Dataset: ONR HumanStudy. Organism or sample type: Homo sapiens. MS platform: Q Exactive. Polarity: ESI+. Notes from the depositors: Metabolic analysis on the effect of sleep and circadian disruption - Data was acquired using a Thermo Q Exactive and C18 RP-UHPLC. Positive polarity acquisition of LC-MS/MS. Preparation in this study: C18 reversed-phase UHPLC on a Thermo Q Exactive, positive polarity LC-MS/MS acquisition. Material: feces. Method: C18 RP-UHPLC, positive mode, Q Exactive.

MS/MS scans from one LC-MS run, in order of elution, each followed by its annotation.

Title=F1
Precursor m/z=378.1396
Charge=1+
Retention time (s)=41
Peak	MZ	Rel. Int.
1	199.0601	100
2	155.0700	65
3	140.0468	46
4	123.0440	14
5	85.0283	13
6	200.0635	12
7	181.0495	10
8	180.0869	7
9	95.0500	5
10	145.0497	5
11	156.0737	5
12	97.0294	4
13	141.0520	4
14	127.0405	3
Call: Glucosyringic acid, COc1cc(C(=O)O)cc(OC)c1OC1OC(CO)C(O)C(O)C1O or a close isomer (C15H20O10, [M+NH4]+). (p = 0.94).
Ranked candidates for C15H20O10 [M+NH4]+: Glucosyringic acid, COc1cc(C(=O)O)cc(OC)c1OC1OC(CO)C(O)C(O)C1O, p=40%; Benzoic acid + 1O, 2MeO, O-Hex, COc1cc(C(=O)OC2OC(CO)C(O)C(O)C2O)cc(OC)c1O, p=12%; none of these, p=48%
Annotated peaks: m/z 199.0601 C9H11O5+; m/z 181.0495 C9H9O4+; m/z 180.0869 C6H14NO5+; m/z 155.0700 C8H11O3+; m/z 145.0497 C6H9O4+; m/z 123.0440 C7H7O2+; m/z 95.0500 C6H7O+; m/z 85.0283 C4H5O2+

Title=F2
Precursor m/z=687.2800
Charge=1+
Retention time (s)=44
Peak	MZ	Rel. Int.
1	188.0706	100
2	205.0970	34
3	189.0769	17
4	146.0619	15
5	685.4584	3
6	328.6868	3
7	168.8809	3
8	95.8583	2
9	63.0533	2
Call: Unassigned.

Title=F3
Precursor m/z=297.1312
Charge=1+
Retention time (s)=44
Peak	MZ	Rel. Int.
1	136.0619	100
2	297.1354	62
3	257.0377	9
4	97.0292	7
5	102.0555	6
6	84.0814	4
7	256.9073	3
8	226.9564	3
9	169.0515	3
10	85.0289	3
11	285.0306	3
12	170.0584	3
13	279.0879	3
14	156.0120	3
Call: Not annotated.

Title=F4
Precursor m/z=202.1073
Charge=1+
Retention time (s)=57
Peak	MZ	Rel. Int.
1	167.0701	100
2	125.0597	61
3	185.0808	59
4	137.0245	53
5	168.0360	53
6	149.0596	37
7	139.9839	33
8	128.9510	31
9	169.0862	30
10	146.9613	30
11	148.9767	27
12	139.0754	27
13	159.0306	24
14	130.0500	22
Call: Ion formula C9H16NO4+; adduct and structure open. (p = 0.99).
Annotated peaks: m/z 185.0808 C9H13O4+ loss of NH3; m/z 167.0701 C9H11O3+ loss of H2O + NH3; m/z 149.0596 C9H9O2+ loss of 2 H2O + NH3; m/z 139.0754 C8H11O2+ loss of CH5NO2; m/z 125.0597 C7H9O2+ loss of C2H7NO2

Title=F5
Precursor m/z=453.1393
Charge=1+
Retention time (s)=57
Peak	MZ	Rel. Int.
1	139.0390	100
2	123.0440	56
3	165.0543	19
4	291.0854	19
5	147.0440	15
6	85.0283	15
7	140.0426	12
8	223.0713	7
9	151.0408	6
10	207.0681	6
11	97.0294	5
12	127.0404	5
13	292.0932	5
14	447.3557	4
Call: C21H25O11+; most likely C21H24O11 as [M+H]+. No structure assigned. (p = 0.99).
Ranked candidates for C21H24O11 [M+H]+: Catechin 7-O-glucopyranoside, OCC1OC(Oc2cc(O)c3c(c2)OC(c2ccc(O)c(O)c2)C(O)C3)C(O)C(O)C1O, p=50%; Catechin-5-O-glucoside, OCC1OC(Oc2cc(O)cc3c2CC(O)C(c2ccc(O)c(O)c2)O3)C(O)C(O)C1O, p=17%; Catechin 4'-O-glucopyranoside, OCC1OC(Oc2ccc(C3Oc4cc(O)cc(O)c4CC3O)cc2O)C(O)C(O)C1O, p=7%; Catechin 3'-glucoside, OCC1OC(Oc2cc(C3Oc4cc(O)cc(O)c4CC3O)ccc2O)C(O)C(O)C1O, p=5%; none of these, p=21%
Annotated peaks: m/z 291.0854 C15H15O6+; m/z 165.0543 C9H9O3+; m/z 147.0440 C9H7O2+; m/z 139.0390 C7H7O3+; m/z 127.0404 C6H7O3+; m/z 123.0440 C7H7O2+; m/z 97.0294 C5H5O2+; m/z 85.0283 C4H5O2+

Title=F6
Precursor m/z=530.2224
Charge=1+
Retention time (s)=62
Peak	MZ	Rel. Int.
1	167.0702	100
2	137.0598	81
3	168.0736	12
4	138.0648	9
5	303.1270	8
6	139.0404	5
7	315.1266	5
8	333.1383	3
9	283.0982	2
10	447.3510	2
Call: C24H36NO12+; most likely C24H32O12 as [M+NH4]+. No structure assigned. (p = 0.99).
Annotated peaks: m/z 315.1266 C11H23O10+; m/z 303.1270 C10H23O10+; m/z 167.0702 C9H11O3+; m/z 139.0404 C7H7O3+; m/z 137.0598 C8H9O2+

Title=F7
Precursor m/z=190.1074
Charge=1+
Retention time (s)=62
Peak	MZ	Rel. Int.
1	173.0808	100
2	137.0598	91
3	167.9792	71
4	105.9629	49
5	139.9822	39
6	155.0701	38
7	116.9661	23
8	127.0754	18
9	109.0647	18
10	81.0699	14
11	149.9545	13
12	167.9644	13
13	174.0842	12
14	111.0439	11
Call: C8H16NO4+; most likely C8H12O4 as [M+NH4]+. No structure assigned. (p = 0.92).
Annotated peaks: m/z 173.0808 C8H13O4+ loss of NH3; m/z 155.0701 C8H11O3+ loss of H2O + NH3; m/z 137.0598 C8H9O2+ loss of 2 H2O + NH3; m/z 127.0754 C7H11O2+ loss of CH5NO2; m/z 111.0439 C6H7O2+ loss of C2H9NO2; m/z 109.0647 C7H9O+ loss of CH7NO3; m/z 81.0699 C6H9+

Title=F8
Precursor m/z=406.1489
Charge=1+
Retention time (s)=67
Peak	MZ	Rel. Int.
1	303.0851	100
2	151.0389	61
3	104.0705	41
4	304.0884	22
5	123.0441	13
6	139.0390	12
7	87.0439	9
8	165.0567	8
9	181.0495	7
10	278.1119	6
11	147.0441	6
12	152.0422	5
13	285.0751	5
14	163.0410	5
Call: C20H24NO8+; most likely C20H23NO8 as [M+H]+. No structure assigned. (p = 0.95).
Ranked candidates for C20H23NO8 [M+H]+: O=C(O)CCCNCc1c(O)cc(O)c2c1OC(c1ccc(O)c(O)c1)C(O)C2 (in silico), p=20%; none of these, p=80%
Annotated peaks: m/z 303.0851 C16H15O6+; m/z 285.0751 C16H13O5+; m/z 181.0495 C9H9O4+; m/z 151.0389 C8H7O3+; m/z 147.0441 C9H7O2+; m/z 139.0390 C7H7O3+; m/z 123.0441 C7H7O2+; m/z 104.0705 C4H10NO2+; m/z 87.0439 C4H7O2+

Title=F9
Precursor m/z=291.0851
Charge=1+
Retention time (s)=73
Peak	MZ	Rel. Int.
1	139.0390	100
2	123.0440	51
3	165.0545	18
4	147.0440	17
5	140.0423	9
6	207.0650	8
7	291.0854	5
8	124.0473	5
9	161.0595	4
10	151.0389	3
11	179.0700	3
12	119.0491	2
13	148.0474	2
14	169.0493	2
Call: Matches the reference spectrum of epicatechin. Formula C15H14O6, ion [M+H]+, structure Oc1cc(O)c2c(c1)OC(c1ccc(O)c(O)c1)C(O)C2. The isomer 3`,4,4`,5,7-Pentahydroxyflavan (Oc1cc(O)c2c(c1)OC(c1ccc(O)c(O)c1)CC2O) fits about as well.
Annotated peaks: m/z 291.0854 C15H15O6+ (precursor); m/z 207.0650 C11H11O4+ loss of C4H4O2; m/z 179.0700 C10H11O3+; m/z 169.0493 C8H9O4+; m/z 165.0545 C9H9O3+; m/z 161.0595 C10H9O2+; m/z 151.0389 C8H7O3+; m/z 147.0440 C9H7O2+; m/z 139.0390 C7H7O3+; m/z 123.0440 C7H7O2+; m/z 119.0491 C8H7O+

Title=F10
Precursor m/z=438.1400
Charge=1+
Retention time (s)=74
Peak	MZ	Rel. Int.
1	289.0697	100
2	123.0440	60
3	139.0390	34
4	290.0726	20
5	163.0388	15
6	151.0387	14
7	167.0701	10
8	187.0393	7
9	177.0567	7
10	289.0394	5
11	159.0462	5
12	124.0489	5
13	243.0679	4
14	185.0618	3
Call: C20H24NO10+; most likely C20H20O10 as [M+NH4]+. No structure assigned. (p = 0.99).
Annotated peaks: m/z 289.0697 C15H13O6+; m/z 187.0393 C11H7O3+; m/z 167.0701 C9H11O3+; m/z 163.0388 C9H7O3+; m/z 151.0387 C8H7O3+; m/z 139.0390 C7H7O3+; m/z 123.0440 C7H7O2+

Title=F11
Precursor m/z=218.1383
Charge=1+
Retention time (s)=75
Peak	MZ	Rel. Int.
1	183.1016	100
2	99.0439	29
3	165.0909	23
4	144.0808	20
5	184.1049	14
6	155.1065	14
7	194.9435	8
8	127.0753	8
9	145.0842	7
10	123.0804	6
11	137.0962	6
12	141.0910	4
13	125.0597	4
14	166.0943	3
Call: C10H20NO4+; most likely C10H16O4 as [M+NH4]+. No structure assigned. (p = 0.95).
Ranked candidates for C10H16O4 [M+NH4]+: 6,9-dioxo-decanoic acid, CC(=O)CCC(=O)CCCCC(=O)O, p=32%; 2-[1-(carboxymethyl)cyclohexyl]acetic acid, O=C(O)CC1(CC(=O)O)CCCCC1, p=5%; none of these, p=63%
Annotated peaks: m/z 183.1016 C10H15O3+ loss of H2O + NH3; m/z 165.0909 C10H13O2+ loss of 2 H2O + NH3; m/z 155.1065 C9H15O2+ loss of CH5NO2; m/z 141.0910 C8H13O2+ loss of C2H7NO2; m/z 137.0962 C9H13O+ loss of CH7NO3; m/z 127.0753 C7H11O2+ loss of C3H9NO2; m/z 99.0439 C5H7O2+

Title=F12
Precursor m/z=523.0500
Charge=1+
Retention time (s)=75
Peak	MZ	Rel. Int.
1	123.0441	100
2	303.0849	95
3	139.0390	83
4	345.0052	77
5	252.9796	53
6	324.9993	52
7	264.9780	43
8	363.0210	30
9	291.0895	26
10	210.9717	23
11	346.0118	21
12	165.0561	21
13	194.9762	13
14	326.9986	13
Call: No annotation.

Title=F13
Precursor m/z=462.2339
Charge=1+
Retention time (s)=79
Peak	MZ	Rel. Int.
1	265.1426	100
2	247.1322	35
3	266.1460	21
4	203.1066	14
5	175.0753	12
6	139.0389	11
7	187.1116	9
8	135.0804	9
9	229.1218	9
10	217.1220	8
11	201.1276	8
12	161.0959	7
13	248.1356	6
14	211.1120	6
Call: C21H36NO10+; most likely C21H32O10 as [M+NH4]+. No structure assigned. (p = 0.99).
Ranked candidates for C21H32O10 [M+NH4]+: dihydrophaseic acid 4-O-glucoside, CC(C=CC1(O)C2(C)COC1(C)CC(OC1OC(CO)C(O)C(O)C1O)C2)=CC(=O)O, p=28%; CC1C2(OC3OC(CO)C(O)C(O)C3O)CC34CC(=O)OC3(CC(O)C4C)C1(C)CO2, p=5%; none of these, p=67%
Annotated peaks: m/z 265.1426 C15H21O4+; m/z 247.1322 C15H19O3+; m/z 229.1218 C15H17O2+; m/z 217.1220 C14H17O2+; m/z 211.1120 C15H15O+; m/z 203.1066 C13H15O2+; m/z 201.1276 C14H17O+; m/z 187.1116 C13H15O+; m/z 175.0753 C11H11O2+; m/z 161.0959 C11H13O+; m/z 139.0389 C7H7O3+

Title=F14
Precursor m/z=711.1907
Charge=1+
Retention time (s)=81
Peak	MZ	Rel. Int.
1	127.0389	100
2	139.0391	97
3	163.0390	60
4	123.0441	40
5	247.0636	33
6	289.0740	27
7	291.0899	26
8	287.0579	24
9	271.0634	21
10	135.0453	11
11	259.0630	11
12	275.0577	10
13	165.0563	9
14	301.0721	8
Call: C35H35O16+; most likely C35H34O16 as [M+H]+. No structure assigned. Likely class: Flavonoids. (p = 0.95).
Ranked candidates for C35H34O16 [M+H]+: Oc1cc(O)c2c(c1)OC(c1ccc(O)c(O)c1)C(OC1OCC(O)C(O)C1O)C2c1c(O)cc(O)c2c1OC(c1ccc(O)c(O)c1)C(O)C2 (in silico), p=16%; Oc1cc(O)c2c(c1)OC(c1ccc(O)c(O)c1)C(O)C2c1c(OC2OCC(O)C(O)C2O)cc(O)c2c1OC(c1ccc(O)c(O)c1)C(O)C2, p=6%; none of these, p=78%
Annotated peaks: m/z 301.0721 C16H13O6+; m/z 291.0899 C8H19O11+; m/z 289.0740 C8H17O11+; m/z 271.0634 C8H15O10+; m/z 247.0636 C6H15O10+; m/z 163.0390 C9H7O3+; m/z 139.0391 C7H7O3+; m/z 135.0453 C8H7O2+; m/z 127.0389 C6H7O3+; m/z 123.0441 C7H7O2+

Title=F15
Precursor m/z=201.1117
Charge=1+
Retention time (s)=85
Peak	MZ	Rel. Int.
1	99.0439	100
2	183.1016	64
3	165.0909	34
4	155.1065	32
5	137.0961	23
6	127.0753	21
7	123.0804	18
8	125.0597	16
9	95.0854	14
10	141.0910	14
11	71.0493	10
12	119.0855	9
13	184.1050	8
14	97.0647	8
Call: Ion formula C10H17O4+; adduct and structure open. (p = 1.00).
Annotated peaks: m/z 183.1016 C10H15O3+ loss of H2O; m/z 165.0909 C10H13O2+ loss of 2 H2O; m/z 155.1065 C9H15O2+ loss of CH2O2; m/z 141.0910 C8H13O2+ loss of C2H4O2; m/z 137.0961 C9H13O+ loss of CH2O2 + H2O; m/z 127.0753 C7H11O2+ loss of C3H6O2; m/z 125.0597 C7H9O2+ loss of C3H8O2; m/z 119.0855 C9H11+ loss of CH6O4; m/z 99.0439 C5H7O2+; m/z 97.0647 C6H9O+; m/z 95.0854 C7H11+; m/z 71.0493 C4H7O+

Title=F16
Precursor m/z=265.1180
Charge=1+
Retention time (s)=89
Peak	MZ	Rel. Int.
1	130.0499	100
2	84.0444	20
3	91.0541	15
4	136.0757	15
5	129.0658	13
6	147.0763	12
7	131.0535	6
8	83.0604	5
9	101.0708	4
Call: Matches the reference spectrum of Phenylacetylglutamine. Formula C13H16N2O4, ion [M+H]+, structure NC(=O)CCC(NC(=O)Cc1ccccc1)C(=O)O. Regioisomers cannot be ruled out by MS2.
Annotated peaks: m/z 147.0763 C5H11N2O3+ (piece *NC(CCC(N)=O)C(=O)O); m/z 136.0757 C8H10NO+ (piece *NC(=O)Cc1ccccc1); m/z 130.0499 C5H8NO3+ (piece *C(CCC(N)=O)C(=O)O); m/z 129.0658 C5H9N2O2+; m/z 101.0708 C4H9N2O+; m/z 91.0541 C7H7+ benzyl/tropylium; m/z 84.0444 C4H6NO+; m/z 83.0604 C4H7N2+

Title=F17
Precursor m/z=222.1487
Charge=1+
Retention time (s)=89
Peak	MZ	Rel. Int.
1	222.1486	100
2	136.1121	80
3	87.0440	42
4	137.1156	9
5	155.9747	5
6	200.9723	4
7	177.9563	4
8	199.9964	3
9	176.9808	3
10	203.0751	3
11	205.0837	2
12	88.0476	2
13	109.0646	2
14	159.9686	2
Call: Ion formula C13H20NO2+; adduct and structure open. (p = 1.00).
Annotated peaks: m/z 222.1486 C13H20NO2+ (precursor); m/z 136.1121 C9H14N+ loss of C4H6O2; m/z 87.0440 C4H7O2+

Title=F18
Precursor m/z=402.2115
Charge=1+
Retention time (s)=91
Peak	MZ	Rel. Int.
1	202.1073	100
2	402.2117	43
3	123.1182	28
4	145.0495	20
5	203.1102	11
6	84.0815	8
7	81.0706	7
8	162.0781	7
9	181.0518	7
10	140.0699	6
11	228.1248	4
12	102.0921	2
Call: C19H32NO8+; most likely C19H31NO8 as [M+H]+. No structure assigned. (p = 0.97).
Ranked candidates for C19H31NO8 [M+H]+: CC1(C)CC(OC(=O)CCC(=O)O)CC(C)(C)N1CCOC(=O)CCC(=O)O (in silico), p=22%; none of these, p=78%
Annotated peaks: m/z 402.2117 C19H32NO8+ (precursor); m/z 202.1073 C9H16NO4+; m/z 145.0495 C6H9O4+; m/z 140.0699 C7H10NO2+; m/z 123.1182 C9H15+; m/z 84.0815 C5H10N+; m/z 81.0706 C6H9+

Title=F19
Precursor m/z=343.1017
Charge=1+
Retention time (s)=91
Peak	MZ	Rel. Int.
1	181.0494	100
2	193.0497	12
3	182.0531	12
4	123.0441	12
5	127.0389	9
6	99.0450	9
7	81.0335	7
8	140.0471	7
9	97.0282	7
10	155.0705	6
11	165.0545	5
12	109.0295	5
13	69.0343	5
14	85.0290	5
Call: Ion formula C15H19O9+; adduct and structure open. (p = 0.95).
Ranked candidates for C15H20O10 [M+H-H2O]+: COc1cc(C(=O)OCC2OC(O)C(O)C(O)C2O)cc(OC)c1O, p=30%; Benzoic acid + 1O, 2MeO, O-Hex, COc1cc(C(=O)OC2OC(CO)C(O)C(O)C2O)cc(OC)c1O, p=17%; COc1cc(C(=O)OC2C(O)OC(CO)C(O)C2O)cc(OC)c1O, p=4%; none of these, p=49%
Annotated peaks: m/z 193.0497 C10H9O4+; m/z 181.0494 C9H9O4+; m/z 165.0545 C9H9O3+; m/z 155.0705 C8H11O3+; m/z 127.0389 C6H7O3+; m/z 123.0441 C7H7O2+; m/z 109.0295 C6H5O2+; m/z 99.0450 C5H7O2+; m/z 97.0282 C5H5O2+; m/z 85.0290 C4H5O2+; m/z 81.0335 C5H5O+; m/z 69.0343 C4H5O+

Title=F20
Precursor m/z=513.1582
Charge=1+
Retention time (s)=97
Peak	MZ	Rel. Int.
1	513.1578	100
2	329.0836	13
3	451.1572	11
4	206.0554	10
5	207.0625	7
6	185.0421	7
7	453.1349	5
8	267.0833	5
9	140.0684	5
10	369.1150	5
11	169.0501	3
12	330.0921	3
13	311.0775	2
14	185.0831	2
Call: C21H30NaO13+; most likely C21H30O13 as [M+Na]+. No structure assigned. (p = 0.98).
Annotated peaks: m/z 513.1578 C21H30NaO13+ (precursor); m/z 453.1349 C19H26NaO11+ loss of C2H4O2; m/z 451.1572 C20H28NaO10+ loss of CH2O3; m/z 311.0775 C14H15O8+; m/z 267.0833 C11H16NaO6+; m/z 207.0625 C9H12NaO4+; m/z 185.0421 C6H10NaO5+; m/z 169.0501 C8H9O4+

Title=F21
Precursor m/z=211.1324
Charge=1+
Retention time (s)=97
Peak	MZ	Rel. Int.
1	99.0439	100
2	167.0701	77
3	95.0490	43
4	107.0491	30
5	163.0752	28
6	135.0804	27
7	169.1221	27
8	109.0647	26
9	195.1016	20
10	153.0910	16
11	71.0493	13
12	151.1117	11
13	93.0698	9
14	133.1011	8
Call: C12H19O3+; most likely C12H18O3 as [M+H]+. No structure assigned. (p = 0.96).
Annotated peaks: m/z 195.1016 C11H15O3+ loss of CH4; m/z 169.1221 C10H17O2+ loss of C2H2O; m/z 167.0701 C9H11O3+ loss of C3H8; m/z 163.0752 C10H11O2+ loss of C2H8O; m/z 153.0910 C9H13O2+ loss of C3H6O; m/z 151.1117 C10H15O+ loss of C2H4O2; m/z 133.1011 C10H13+ loss of C2H6O3; m/z 109.0647 C7H9O+; m/z 107.0491 C7H7O+; m/z 99.0439 C5H7O2+; m/z 95.0490 C6H7O+; m/z 93.0698 C7H9+; m/z 71.0493 C4H7O+

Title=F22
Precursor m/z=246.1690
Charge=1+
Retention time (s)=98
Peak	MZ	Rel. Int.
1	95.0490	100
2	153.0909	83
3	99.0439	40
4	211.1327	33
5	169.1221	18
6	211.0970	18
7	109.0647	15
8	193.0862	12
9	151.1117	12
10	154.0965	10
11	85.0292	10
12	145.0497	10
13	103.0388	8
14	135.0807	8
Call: C12H24NO4+; most likely C12H20O4 as [M+NH4]+. No structure assigned. (p = 0.95).
Ranked candidates for C12H20O4 [M+NH4]+: CC(=O)CCC(=O)CCCCCCC(=O)O (in silico), p=11%; none of these, p=89%
Annotated peaks: m/z 211.1327 C12H19O3+ loss of H2O + NH3; m/z 169.1221 C10H17O2+ loss of C2H7NO2; m/z 153.0909 C9H13O2+ loss of C3H11NO2; m/z 151.1117 C10H15O+ loss of C2H9NO3; m/z 145.0497 C6H9O4+; m/z 109.0647 C7H9O+; m/z 103.0388 C4H7O3+; m/z 99.0439 C5H7O2+; m/z 95.0490 C6H7O+; m/z 85.0292 C4H5O2+

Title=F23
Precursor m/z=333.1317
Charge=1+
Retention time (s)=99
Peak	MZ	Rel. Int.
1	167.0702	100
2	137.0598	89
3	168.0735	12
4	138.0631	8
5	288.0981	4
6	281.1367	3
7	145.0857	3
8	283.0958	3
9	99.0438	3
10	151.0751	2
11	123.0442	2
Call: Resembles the [M+H]+ spectrum of Epiafzelechin Trimethyl Ether (COc1ccc(C2Oc3cc(OC)cc(OC)c3CC2O)cc1, m/z 317.1384); the precursor differs by +O. So [M+H]+ of C18H20O6. The scaffold is a hypothesis.
Annotated peaks: m/z 167.0702 C9H11O3+; m/z 151.0751 C9H11O2+; m/z 137.0598 C8H9O2+; m/z 123.0442 C7H7O2+

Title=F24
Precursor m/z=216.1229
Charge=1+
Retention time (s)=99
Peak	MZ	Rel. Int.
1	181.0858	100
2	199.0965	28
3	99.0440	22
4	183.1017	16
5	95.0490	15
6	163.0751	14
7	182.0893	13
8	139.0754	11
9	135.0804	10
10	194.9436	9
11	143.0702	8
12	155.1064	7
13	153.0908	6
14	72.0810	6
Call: C10H18NO4+; most likely C10H14O4 as [M+NH4]+. No structure assigned. (p = 0.95).
Ranked candidates for C10H14O4 [M+NH4]+: 1-(2-methyl-5-oxooxolan-2-yl)pentane-1,4-dione, CC(=O)CCC(=O)C1(C)CCC(=O)O1, p=41%; 5-methyl-5-[(5-oxooxolan-2-yl)methyl]oxolan-2-one, CC1(CC2CCC(=O)O2)CCC(=O)O1, p=15%; Cephalosporolide F, CC1CCC2(CC3OC(=O)CC3O2)O1, p=5%; none of these, p=39%
Annotated peaks: m/z 199.0965 C10H15O4+ loss of NH3; m/z 181.0858 C10H13O3+ loss of H2O + NH3; m/z 163.0751 C10H11O2+ loss of 2 H2O + NH3; m/z 155.1064 C9H15O2+ loss of CH3NO2; m/z 153.0908 C9H13O2+ loss of CH5NO2; m/z 143.0702 C7H11O3+ loss of C3H7NO; m/z 139.0754 C8H11O2+ loss of C2H7NO2; m/z 99.0440 C5H7O2+; m/z 95.0490 C6H7O+

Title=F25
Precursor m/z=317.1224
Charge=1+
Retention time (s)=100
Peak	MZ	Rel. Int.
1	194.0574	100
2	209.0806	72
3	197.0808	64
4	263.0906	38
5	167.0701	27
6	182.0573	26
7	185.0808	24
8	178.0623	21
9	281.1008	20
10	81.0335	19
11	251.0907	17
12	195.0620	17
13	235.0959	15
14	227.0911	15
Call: C14H21O8+; most likely C14H20O8 as [M+H]+. No structure assigned. (p = 0.97).
Annotated peaks: m/z 281.1008 C14H17O6+ loss of 2 H2O; m/z 263.0906 C14H15O5+ loss of 3 H2O; m/z 251.0907 C13H15O5+ loss of CH6O3; m/z 235.0959 C13H15O4+ loss of CH6O4; m/z 227.0911 C11H15O5+ loss of C3H6O3; m/z 209.0806 C11H13O4+; m/z 197.0808 C10H13O4+; m/z 185.0808 C9H13O4+; m/z 167.0701 C9H11O3+; m/z 81.0335 C5H5O+

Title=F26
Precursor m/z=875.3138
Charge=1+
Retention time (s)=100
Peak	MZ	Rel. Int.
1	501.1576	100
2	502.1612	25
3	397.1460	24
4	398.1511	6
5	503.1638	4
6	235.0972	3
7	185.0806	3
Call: Not annotated.

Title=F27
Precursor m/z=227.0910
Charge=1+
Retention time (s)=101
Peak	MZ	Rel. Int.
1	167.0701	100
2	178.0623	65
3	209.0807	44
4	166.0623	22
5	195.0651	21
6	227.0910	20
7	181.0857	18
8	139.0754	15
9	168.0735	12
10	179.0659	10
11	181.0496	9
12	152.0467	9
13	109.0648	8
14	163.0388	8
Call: Ion formula C11H15O5+; adduct and structure open. (p = 1.00).
Annotated peaks: m/z 227.0910 C11H15O5+ (precursor); m/z 209.0807 C11H13O4+ loss of H2O; m/z 195.0651 C10H11O4+ loss of CH4O; m/z 181.0857 C10H13O3+ loss of CH2O2; m/z 181.0496 C9H9O4+ loss of C2H6O; m/z 167.0701 C9H11O3+ loss of C2H4O2; m/z 163.0388 C9H7O3+ loss of C2H8O2; m/z 139.0754 C8H11O2+ loss of C3H4O3; m/z 109.0648 C7H9O+

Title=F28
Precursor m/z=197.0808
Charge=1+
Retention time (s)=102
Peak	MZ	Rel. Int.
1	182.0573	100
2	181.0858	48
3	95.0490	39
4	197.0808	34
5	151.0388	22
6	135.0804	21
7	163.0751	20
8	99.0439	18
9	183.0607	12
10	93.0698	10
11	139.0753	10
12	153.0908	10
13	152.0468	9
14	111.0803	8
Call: C10H13O4+; most likely C10H12O4 as [M+H]+. No structure assigned. (p = 0.90).
Annotated peaks: m/z 197.0808 C10H13O4+ (precursor); m/z 153.0908 C9H13O2+ loss of CO2; m/z 151.0388 C8H7O3+ loss of C2H6O; m/z 139.0753 C8H11O2+ loss of C2H2O2; m/z 111.0803 C7H11O+ loss of C3H2O3; m/z 99.0439 C5H7O2+ loss of C5H6O2; m/z 95.0490 C6H7O+; m/z 93.0698 C7H9+

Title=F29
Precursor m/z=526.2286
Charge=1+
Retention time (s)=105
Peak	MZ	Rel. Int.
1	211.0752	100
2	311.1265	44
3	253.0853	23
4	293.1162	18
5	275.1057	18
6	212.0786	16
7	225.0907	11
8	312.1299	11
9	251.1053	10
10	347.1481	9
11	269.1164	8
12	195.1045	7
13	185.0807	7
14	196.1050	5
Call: C25H36NO11+; most likely C25H32O11 as [M+NH4]+. No structure assigned. (p = 0.99).
Annotated peaks: m/z 347.1481 C19H23O6+; m/z 275.1057 C19H15O2+; m/z 269.1164 C17H17O3+; m/z 253.0853 C16H13O3+; m/z 251.1053 C17H15O2+; m/z 225.0907 C15H13O2+; m/z 211.0752 C14H11O2+; m/z 185.0807 C9H13O4+

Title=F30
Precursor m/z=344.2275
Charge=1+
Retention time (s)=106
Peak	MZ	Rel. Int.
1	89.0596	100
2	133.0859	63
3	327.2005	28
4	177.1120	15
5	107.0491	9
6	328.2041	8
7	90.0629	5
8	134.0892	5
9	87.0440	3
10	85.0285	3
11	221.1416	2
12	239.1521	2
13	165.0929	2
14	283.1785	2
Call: [M+NH4]+ of C14H30O8: heptaethylene glycol, OCCOCCOCCOCCOCCOCCOCCO. Likely class: Organooxygen compounds. (p = 0.95).
Ranked candidates for C14H30O8 [M+NH4]+: heptaethylene glycol, OCCOCCOCCOCCOCCOCCOCCO, p=95%; none of these, p=5%
Annotated peaks: m/z 327.2005 C14H31O8+ loss of NH3; m/z 177.1120 C8H17O4+ (piece *CCOCCOCCOCCO); m/z 133.0859 C6H13O3+ (piece *CCOCCOCCO); m/z 107.0491 C7H7O+; m/z 89.0596 C4H9O2+ (piece *CCOCCO)
